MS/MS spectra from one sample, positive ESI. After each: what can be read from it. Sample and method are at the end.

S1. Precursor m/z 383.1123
383.112; 999 precursor
305.080; 543 C19H13O4+ (C2H6O3 lost)
277.086; 209 C18H13O3+ (C3H6O4 lost)
109.101; 108
321.076; 104 C19H13O5+ (C2H6O2 lost)
121.101; 103 C9H13+
125.096; 96
323.090; 92
293.081; 78 C18H13O4+ (C3H6O3 lost)
107.085; 72 C8H11+
Result: Tentative composition C21H19O7+. Retention 4.6 min.

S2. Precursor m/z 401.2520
97.101; 999 C7H13+
139.112; 833 C9H15O+
203.127; 731 C10H19O4+ (C11H18O3 lost)
125.096; 714 C8H13O+
121.101; 635 C9H13+
55.055; 590 C4H7+
81.070; 510 C6H9+
69.070; 439 C5H9+
79.054; 423 C6H7+
83.086; 374 C6H11+
Result: Ion C21H37O7+, likely [M+H]+ of C21H36O7; structure open. Retention 4.7 min.
Candidates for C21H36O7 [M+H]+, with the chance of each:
  Bonactin, CCC(O)CC1CCC(C(C)C(=O)OC(C)CC2CCC(C(C)C(=O)O)O2)O1 (0.10)
  not listed (0.90)

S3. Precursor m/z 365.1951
99.044; 999 C5H7O2+
365.192; 420 precursor
177.091; 400 C11H13O2+ (C9H16O4 lost)
165.091; 359 C10H13O2+
71.049; 321 C4H7O+
123.080; 280 C8H11O+
135.080; 240 C9H11O+
125.096; 240 C8H13O+
149.096; 235 C10H13O+
195.101; 230 C11H15O3+ (C9H14O3 lost)
Result: The ion is C20H29O6+. Another ion of the same compound would help confirm this. Retention 4.8 min.

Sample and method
Source given for the study: environmental samples
Instrument: Q Exactive
Method: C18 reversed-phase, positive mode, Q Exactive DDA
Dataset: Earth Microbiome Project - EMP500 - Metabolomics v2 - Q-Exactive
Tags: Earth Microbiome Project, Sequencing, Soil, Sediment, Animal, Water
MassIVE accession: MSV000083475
